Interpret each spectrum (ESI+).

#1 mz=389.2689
119.085 5 C9H11+
145.100 13 C11H13+
147.118 17 C11H15+
157.100 8 C12H13+
159.114 6
161.132 6 C12H17+
197.131 6
199.148 7 C15H19+ (C9H18O4 lost)
211.147 6 C16H19+ (C8H18O4 lost)
213.167 9
243.137 6 C16H19O2+ (C8H18O2 lost)
307.242 6 C23H31+ (CH6O4 lost)
325.253 49 C23H33O+ (CH2O2 + H2O lost)
326.254 12
353.247 22 C24H33O2+ (2 H2O lost)
354.252 7
371.259 100 C24H35O3+ (H2O lost)
372.262 28
ID: Ion formula C24H37O4+; adduct and structure open. Class: Steroids and steroid derivatives. Confidence 1.00. Eluted at 5.7 min.

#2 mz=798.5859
245.154 3
309.258 32 C23H33+
310.260 8
337.253 12 C24H33O+
355.264 66 C24H35O2+
356.267 14
373.273 51 C24H37O3+
374.276 16
391.284 100 C24H39O4+
392.288 36
393.289 5
408.311 62 C24H42NO4+
409.313 10
410.322 3
413.266 62
414.267 4
538.519 3
798.584 5 C48H80NO8+ precursor
ID: Ion formula C48H80NO8+; adduct and structure open. This ion alone may not settle the call. Confidence 0.95. Eluted at 5.6 min.

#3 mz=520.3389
104.108 23 C5H14NO+
105.108 4
125.001 13 C2H6O4P+
166.063 7 C5H13NO3P+
184.073 100 C5H15NO4P+
185.074 8
337.270 5
502.326 5
520.339 83 C26H51NO7P+ precursor
ID: Lipid: LPC 18:2 (C26H50NO7P, [M+H]+). Eluted at 6.5 min.

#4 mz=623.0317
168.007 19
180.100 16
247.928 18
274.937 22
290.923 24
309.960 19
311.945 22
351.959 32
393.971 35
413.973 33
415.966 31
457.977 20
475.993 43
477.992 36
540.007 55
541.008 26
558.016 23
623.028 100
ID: Unassigned. Eluted at 5.0 min.

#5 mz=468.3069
93.044 2 C5H5N2+
109.100 2 C8H13+
110.071 37 C5H8N3+
112.088 3
119.087 2
135.119 2
139.048 2
151.108 2 C5H15N2O3+
155.106 3 C9H15O2+
156.077 16 C6H10N3O2+
157.079 6
277.218 2
404.292 3 C23H38N3O3+ (CH2O2 + H2O lost)
422.301 11 C23H40N3O4+ (CH2O2 lost)
423.296 3
424.323 2
466.240 3
468.306 100 C24H42N3O6+ precursor
ID: Ion formula C24H42N3O6+; adduct and structure open. Confidence 0.97. Eluted at 4.3 min.
Candidates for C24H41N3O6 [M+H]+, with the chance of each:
- O=C(O)CCCCCCCCCCCCCCCC(O)C(=O)NC(Cc1cnc[nH]1)C(=O)O (in silico) 10%
- CCCCCCCCC1OOC(CCCCCCCC(=O)NC(Cc2cnc[nH]2)C(=O)O)O1 (in silico) 5%
- something else 85%

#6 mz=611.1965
129.055 10 C6H9O3+
153.018 14 C7H5O4+
165.019 3
177.056 15
178.058 4
179.032 5
195.030 6
263.055 6 C13H11O6+
281.064 5
303.087 100 C16H15O6+
304.089 21
345.095 10 C18H17O7+
413.120 5
431.133 5 C22H23O9+ (C6H12O6 lost)
449.145 8 C22H25O10+ (C6H10O5 lost)
450.146 4
465.140 18 C22H25O11+ (C6H10O4 lost)
466.137 4
ID: C28H34O15, seen as [M+H]+. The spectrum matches Hesperidin, C1(COC2OC(C)C(O)C(O)C2O)OC(Oc2cc(O)c3c(c2)OC(c2ccc(OC)c(O)c2)CC3=O)C(O)C(O)C1O (MSI level 2). Ambiguous: 7-[(2-O-alpha-L-Rhamnopyranosyl-beta-D-glucopyranosyl)oxy]-4',5-dihydroxy-3'-methoxyflavanone (COc1cc(C2CC(=O)c3c(O)cc(OC4OC(CO)C(O)C(O)C4OC4OC(C)C(O)C(O)C4O)cc3O2)ccc1O) fits too. Compound class: Phenylpropanoids and polyketides / Flavonoids. Eluted at 3.9 min.

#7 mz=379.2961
129.069 4
131.084 3
135.080 3
147.080 10 C10H11O+
161.095 4 C11H13O+
163.076 6 C10H11O2+
171.116 3
175.076 5 C11H11O2+
175.112 6 C12H15O+
185.096 3
245.188 4
273.186 4
290.209 4
344.258 11 C22H34NO2+ (H2O + NH3 lost)
345.260 4
361.286 100 C22H37N2O2+ (H2O lost)
362.288 20
379.296 81 C22H39N2O3+ precursor
ID: Ion C22H39N2O3+, likely [M+H]+ of C22H38N2O3; structure open. Confidence 0.80. Eluted at 4.9 min.

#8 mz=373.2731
105.068 12
119.086 13 C9H11+
131.084 12
133.101 14 C10H13+
143.084 12
145.101 17 C11H13+
147.115 13
159.117 21 C12H15+
161.131 11
171.117 12 C13H15+
211.147 11 C16H19+ (C8H18O3 lost)
213.164 17 C16H21+ (C8H16O3 lost)
247.167 18
337.251 21 C24H33O+ (2 H2O lost)
355.262 74 C24H35O2+ (H2O lost)
356.265 29
357.312 12
373.273 100 C24H37O3+ precursor
ID: Ion formula C24H37O3+; adduct and structure open. Class: Steroids and steroid derivatives. Confidence 0.99. Eluted at 4.9 min.
Candidates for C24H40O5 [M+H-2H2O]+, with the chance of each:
- 1,3,12-Trihydroxycholan-24-oic acid, CC(CCC(=O)O)C1CCC2C3CCC4CC(O)CC(O)C4(C)C3CC(O)C12C 10%
- something else 90%

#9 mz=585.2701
138.055 4
225.104 7
226.109 6
238.110 15 C15H14N2O+•
239.117 7 C15H15N2O+
253.133 100 C16H17N2O+
254.139 25
281.126 3
317.152 3
345.144 41 C18H21N2O5+
346.148 9
437.192 3
438.188 4
585.268 34 C33H37N4O6+ precursor
ID: Ion C33H37N4O6+, likely [M+H]+ of C33H36N4O6; structure open. Class: Tetrapyrroles and derivatives. Confidence 0.96. Eluted at 5.8 min.
Candidates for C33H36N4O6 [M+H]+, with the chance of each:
- C=CC1=C(C)C(=Cc2[nH]c(Cc3[nH]c(C=C4NC(=O)C(C)=C4CCC(=O)O)c(CCC(=O)O)c3C)c(C)c2C=C)NC1=O 7%
- C=CC1=C(C)C(=O)NC1=Cc1[nH]c(Cc2[nH]c(C=C3NC(=O)C(C)=C3CCC(=O)O)c(CCC(=O)O)c2C)c(C)c1C=C 6%
- C=CC1=C(C)C(=O)NC1=Cc1[nH]c(Cc2[nH]c(C=C3NC(=O)C(C)=C3CCC(=O)O)c(CCC(=O)O)c2C)c(C=C)c1C 5%
- something else 82%

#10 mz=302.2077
110.072 9 C5H8N3+ (C9H20O4 lost)
120.080 5 C8H10N+ (C6H18N2O4 lost)
129.102 9 C6H13N2O+ (C8H15NO3 lost)
131.088 7
132.101 15 C6H14NO2+ (C8H14N2O2 lost)
143.118 100 C7H15N2O+ (C7H13NO3 lost)
144.120 10
171.112 43 C8H15N2O2+ (C6H13NO2 lost)
189.123 13 C8H17N2O3+ (C6H11NO lost)
197.127 9
244.006 10
302.207 14 C14H28N3O4+ precursor
ID: Ion C14H28N3O4+, likely [M+H]+ of C14H27N3O4; structure open. Confidence 0.97. Eluted at 3.5 min.
Candidates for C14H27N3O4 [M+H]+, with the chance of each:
- Gly-Leu-Leu, CC(C)CC(NC(=O)C(CC(C)C)NC(=O)CN)C(=O)O 7%
- Gly-Leu-Ile, CCC(C)C(NC(=O)C(CC(C)C)NC(=O)CN)C(=O)O 6%
- CC(C)CC(N)C(=O)NCC(=O)NC(CC(C)C)C(=O)O 5%
- something else 82%

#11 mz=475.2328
185.098 26
186.097 17
199.112 17 C14H15O+
211.110 15
215.104 15
223.110 15
227.178 23
245.118 21 C15H17O3+
343.162 23
351.195 36 C23H27O3+ (C3H8O5 lost)
369.203 39
379.187 17
397.200 60 C24H29O5+ (C2H6O3 lost)
415.210 18 C24H31O6+ (C2H4O2 lost)
421.201 18 C26H29O5+ (3 H2O lost)
439.210 19 C26H31O6+ (2 H2O lost)
457.221 40 C26H33O7+ (H2O lost)
475.231 100 C26H35O8+ precursor
ID: Ion formula C26H35O8+; adduct and structure open. Confidence 0.97. Eluted at 4.6 min.

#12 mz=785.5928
215.180 4
339.268 6 C24H35O+
357.280 100 C24H37O2+
358.283 24
375.290 19 C24H39O3+
376.293 5
785.592 12 C48H81O8+ precursor
ID: Ion formula C48H81O8+; adduct and structure open. Class: Steroids and steroid derivatives. Confidence 1.00. Eluted at 6.0 min.

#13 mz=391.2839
133.100 11 C10H13+
135.116 11
147.117 24 C11H15+
159.117 18 C12H15+
161.134 17
201.165 12
213.163 14 C16H21+ (C8H18O4 lost)
215.179 13 C16H23+ (C8H16O4 lost)
309.258 18 C23H33+ (CH6O4 lost)
327.267 45 C23H35O+ (CH2O2 + H2O lost)
328.272 11
337.254 22 C24H33O+ (3 H2O lost)
338.261 12 C24H34O+•
355.263 92 C24H35O2+ (2 H2O lost)
356.266 25
373.273 100 C24H37O3+ (H2O lost)
374.279 32
391.284 21 C24H39O4+ precursor
ID: C24H38O4, [M+H]+: 12-Ketolithocholic acid or an isomer (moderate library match). C1CC(C(C)CCC(=O)O)C2(C)C(=O)CC3C(CCC4CC(O)CCC43C)C12. Compound class: Steroids and steroid derivatives. Eluted at 5.4 min.

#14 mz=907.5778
155.012 9
216.062 6 C5H15NO6P+
282.277 13
313.273 59 C19H37O3+
314.275 12
393.235 8
436.285 9 C28H38NO3+
437.281 4
454.293 100
455.296 43
456.290 4
907.580 12 C42H89N2O14P2+ precursor
ID: Ion formula C42H89N2O14P2+; adduct and structure open. Class: Glycerophospholipids. Confidence 1.00. Eluted at 6.8 min.

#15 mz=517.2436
157.101 26 C12H13+
159.080 27 C11H11O+
171.116 25 C13H15+
185.096 63 C13H13O+
199.112 42 C14H15O+
223.112 23 C16H15O+
245.117 59 C15H17O3+
283.130 28
351.195 41 C23H27O3+ (C5H10O6 lost)
379.191 57 C24H27O4+ (C4H10O5 lost)
393.205 25 C25H29O4+ (C3H8O5 lost)
397.200 47 C24H29O5+ (C4H8O4 lost)
415.211 37 C24H31O6+ (C4H6O3 lost)
421.199 49 C26H29O5+ (C2H8O4 lost)
439.212 80 C26H31O6+ (C2H6O3 lost)
440.215 34
457.220 32 C26H33O7+ (C2H4O2 lost)
517.243 100 C28H37O9+ precursor
ID: Ion C28H37O9+, likely [M+H]+ of C28H36O9; structure open. Confidence 0.94. Eluted at 4.9 min.

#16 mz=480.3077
109.099 6
111.117 9 C8H15+
142.027 5 C2H9NO4P+
155.010 5 C3H8O5P+
173.025 5
216.061 7
265.250 15
308.297 13
339.290 100 C21H39O3+ (C2H8NO4P lost)
340.292 26
419.257 17 C21H40O6P+ (C2H7NO lost)
462.297 38 C23H45NO6P+ (H2O lost)
463.301 13
480.307 29 C23H47NO7P+ precursor
ID: Lipid: LPE 18:1 (C23H46NO7P, [M+H]+). Eluted at 7.1 min.

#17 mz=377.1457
110.070 14
120.080 8 C8H10N+
129.062 6
129.103 9
138.052 6
172.089 22 C12H12O+•
175.120 6
198.066 16 C11H8N3O+ (C6H13NO5 lost)
200.081 12 C11H10N3O+ (C6H11NO5 lost)
201.107 9
215.112 6
215.138 10
219.079 9
243.087 57
263.107 6 C16H13N3O+•
362.172 6
375.222 6
377.145 100 C17H21N4O6+ precursor
ID: Riboflavin, Cc1cc2nc3c(=O)[nH]c(=O)nc-3n(CC(O)C(O)C(O)CO)c2cc1C or a close isomer (C17H20N4O6, [M+H]+). Class: Pteridines and derivatives. Confidence 0.96. Eluted at 3.3 min.
Candidates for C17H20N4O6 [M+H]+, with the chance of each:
- Riboflavin, Cc1cc2nc3c(=O)[nH]c(=O)nc-3n(CC(O)C(O)C(O)CO)c2cc1C 34%
- Cc1ccc2c(nc3c(=O)[nH]c(=O)nc-3n2CC(O)C(O)C(O)CO)c1C 4%
- something else 62%

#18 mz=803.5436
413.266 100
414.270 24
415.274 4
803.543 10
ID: Ion formula C48H76NaO8+; adduct and structure open. Class: Steroids and steroid derivatives. Confidence 1.00. Eluted at 5.6 min.

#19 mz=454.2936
155.010 4 C3H8O5P+
282.280 14 C18H36NO+ (C3H9O6P lost)
313.274 100 C19H37O3+ (C2H8NO4P lost)
314.277 19
393.240 8 C19H38O6P+ (C2H7NO lost)
394.243 3
436.282 18 C21H43NO6P+ (H2O lost)
437.286 4
454.292 28 C21H45NO7P+ precursor
ID: lysophosphatidylethanolamine; LPE 16:0; C21H44NO7P; [M+H]+. Eluted at 6.8 min.

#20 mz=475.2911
120.080 24 C8H10N+
183.148 4
219.149 5 C13H19N2O+
229.155 100 C11H21N2O3+
230.158 12
247.142 8
376.222 4 C20H30N3O4+ (C5H9NO lost)
475.295 7 C25H39N4O5+ precursor
ID: Ion C25H39N4O5+, likely [M+H]+ of C25H38N4O5; structure open. Confidence 0.98. Eluted at 4.0 min.
Candidates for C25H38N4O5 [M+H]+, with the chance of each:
- CCC(C)C(NC(=O)C1CCCN1C(=O)C(Cc1ccccc1)NC(=O)C(N)C(C)C)C(=O)O (in silico) 12%
- CC(C)CC(NC(=O)C1CCCN1C(=O)C(Cc1ccccc1)NC(=O)C(N)C(C)C)C(=O)O (in silico) 5%
- something else 83%

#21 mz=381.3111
117.070 4
123.078 4
145.102 4 C11H13+
147.079 4
149.097 7 C10H13O+
151.075 14 C9H11O2+
163.074 13 C10H11O2+
169.102 4 C13H13+
191.106 4 C12H15O2+ (C10H26N2O lost)
247.206 5 C17H27O+ (C5H14N2O2 lost)
275.202 12
292.228 5 C18H30NO2+ (C4H11NO lost)
346.275 11 C22H36NO2+ (H2O + NH3 lost)
347.276 4
363.301 100 C22H39N2O2+ (H2O lost)
364.303 20
365.308 4
381.312 56 C22H41N2O3+ precursor
ID: Tentative composition C22H41N2O3+. Confidence 0.55. Eluted at 5.1 min.

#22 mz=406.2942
107.084 7
145.101 14 C11H13+
147.117 36 C11H15+
159.121 6
161.132 7 C12H17+
199.152 8
211.150 13
213.163 8 C16H21+ (C8H19NO4 lost)
307.248 13
325.255 26
326.258 9
335.239 5 C24H31O+ (H9NO3 lost)
353.247 16 C24H33O2+ (2 H2O + NH3 lost)
354.246 6
371.258 100 C24H35O3+ (H2O + NH3 lost)
372.261 18
389.268 57 C24H37O4+ (NH3 lost)
390.269 12
ID: Ion C24H40NO4+, likely [M+NH4]+ of C24H36O4; structure open. Class: Steroids and steroid derivatives. Confidence 0.96. Eluted at 5.7 min.
Candidates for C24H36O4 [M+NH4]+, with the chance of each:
- 3,12-Diketocholanic acid, CC(CCC(=O)O)C1CCC2C3CCC4CC(=O)CCC4(C)C3CC(=O)C12C 45%
- 3,7-Diketocholanic acid, CC(CCC(=O)O)C1CCC2C3C(=O)CC4CC(=O)CCC4(C)C3CCC12C 7%
- something else 48%

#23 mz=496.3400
104.107 21 C5H14NO+
125.000 9 C2H6O4P+
166.062 2
184.073 73 C5H15NO4P+
185.077 5
313.269 4
478.328 6 C24H49NO6P+ (H2O lost)
496.340 100 C24H51NO7P+ precursor
ID: Fragments are those of a lysophosphatidylcholine. Mass fits LPC 16:0, C24H50NO7P, as [M+H]+. Eluted at 6.9 min.

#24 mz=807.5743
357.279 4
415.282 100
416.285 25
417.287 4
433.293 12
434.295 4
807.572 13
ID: Ion formula C48H80NaO8+; adduct and structure open. Class: Steroids and steroid derivatives. Confidence 0.97. Eluted at 6.0 min.

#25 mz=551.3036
107.085 9 C8H11+
135.120 8
149.095 8 C10H13O+
157.100 5
161.131 8
173.080 6
175.149 9 C13H19+
177.164 6 C13H21+
189.164 11 C14H21+
190.168 10
199.144 5
217.159 6 C15H21O+
235.168 8 C15H23O2+
271.203 7
285.225 6 C17H33OS+
317.211 9 C20H29O3+
453.338 5 C30H45O3+ (H2O4S lost)
551.303 100 C30H47O7S+ precursor
ID: Ion formula C30H47O7S+; adduct and structure open. Class: Prenol lipids. Confidence 0.95. Eluted at 5.6 min.

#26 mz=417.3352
119.086 10 C9H11+
121.101 10 C9H13+
133.101 12 C10H13+
135.116 14 C10H15+
145.102 11 C11H13+
147.115 19
159.116 11
173.132 10 C13H17+
199.147 14
201.165 10 C15H21+
213.162 10
271.207 20
363.300 24
381.314 100 C27H41O+ (2 H2O lost)
382.314 27
399.327 69 C27H43O2+ (H2O lost)
400.327 27
415.287 14
ID: Ion formula C27H45O3+; adduct and structure open. Class: Steroids and steroid derivatives. Confidence 1.00. Eluted at 5.6 min.
Candidates, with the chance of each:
- epoxy-7alpha-hydroxycholesterol, CC(CCC1OC1(C)C)C1CCC2C3C(O)C=C4CC(O)CCC4(C)C3CCC12C as [M+H]+ 15%
- Calcitriol, C=C1C(=CC=C2CCCC3(C)C2CCC3C(C)CCCC(C)(C)O)CC(O)CC1O as [M+H]+ 13%
- Secalciferol, C=C1CCC(O)CC1=CC=C1CCCC2(C)C1CCC2C(C)CCC(O)C(C)(C)O as [M+H]+ 13%
- 5beta-Bufol, CC(CCCC(C)(O)CO)C1CCC2C3C(O)CC4CC(O)CCC4(C)C3CC(O)C12C as [M+H-2H2O]+ 4%
- something else 55%

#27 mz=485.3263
119.085 9 C9H11+
123.081 20 C8H11O+
133.101 11 C10H13+
145.101 9 C11H13+
157.103 9
171.117 7 C13H15+
173.097 8 C12H13O+
173.132 9 C13H17+
187.149 9
243.177 8
377.284 7 C27H37O+ (C3H8O4 lost)
421.311 10 C29H41O2+ (CH2O2 + H2O lost)
423.288 11 C28H39O3+ (C2H6O2 lost)
441.299 100 C28H41O4+ (C2H4O lost)
442.304 28
443.300 13
467.316 10 C30H43O4+ (H2O lost)
485.325 43 C30H45O5+ precursor
ID: Ion formula C30H45O5+; adduct and structure open. Confidence 0.98. Eluted at 5.5 min.
Candidates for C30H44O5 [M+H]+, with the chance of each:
- CC1(C(=O)O)CCC2(C)CCC3(C)C(=CC(=O)C4C5(C)CCC(=O)OC(C)(C)C5CCC43C)C2C1 9%
- CC1(C(=O)O)CCC2(C)CCC3(C)C(CC(=O)C4C5(C)C=C(O)C(=O)C(C)(C)C5CCC43C)C2C1 5%
- something else 86%

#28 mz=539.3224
98.094 9
112.112 9 C7H14N+
129.139 25 C7H17N2+
130.143 9
136.078 10
147.045 32
151.075 8 C9H11O2+
155.117 8
185.125 8
191.069 61 C11H11O3+
192.076 8
230.143 11
247.140 12 C9H19N4O4+
248.128 23 C14H18NO3+
319.201 7 C18H27N2O3+
375.239 8 C20H31N4O3+ (C10H12O2 lost)
393.280 11 C27H37O2+ (C3H6N4O3 lost)
539.322 100 C30H43N4O5+ precursor
ID: Ion C30H43N4O5+, likely [M+H]+ of C30H42N4O5; structure open. Confidence 0.93. Eluted at 3.4 min.
Candidates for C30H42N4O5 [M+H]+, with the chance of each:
- COc1ccc(C=CC(=O)N2CCCCNCCCNC(c3ccc(O)cc3)CC(=O)NCCC2)cc1OC (in silico) 13%
- something else 87%

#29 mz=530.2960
127.085 32
155.079 30 C5H9N5O+•
156.082 9
159.092 10 C10H11N2+
181.099 5
203.081 13 C11H11N2O2+
224.121 6
229.154 100 C11H21N2O3+
230.157 14
249.129 8 C18H17O+
284.138 10
302.150 9 C16H20N3O3+
324.146 8
345.221 5
376.220 8 C15H30N5O6+ (C12H10 lost)
399.205 9
528.239 9
530.299 64 C27H40N5O6+ precursor
ID: Ion C27H40N5O6+, likely [M+H]+ of C27H39N5O6; structure open. Class: Polypeptides. Confidence 0.94. Eluted at 4.0 min.
Candidates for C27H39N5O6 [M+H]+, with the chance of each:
- CCC(C)C(NC(=O)C1CCCN1C(=O)C(Cc1ccccc1)NC(=O)C1CCCN1C(=O)CN)C(=O)O 45%
- CC(C)CC(NC(=O)C1CCCN1C(=O)C(Cc1ccccc1)NC(=O)C1CCCN1C(=O)CN)C(=O)O 14%
- something else 41%

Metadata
Sample origin: Homo sapiens
MS platform: maXis
Study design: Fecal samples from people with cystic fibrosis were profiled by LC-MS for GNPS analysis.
Material: feces
Clinical group: cystic fibrosis
Study: CF Fecal study
Tags: cystic fibrosis, fecal
MassIVE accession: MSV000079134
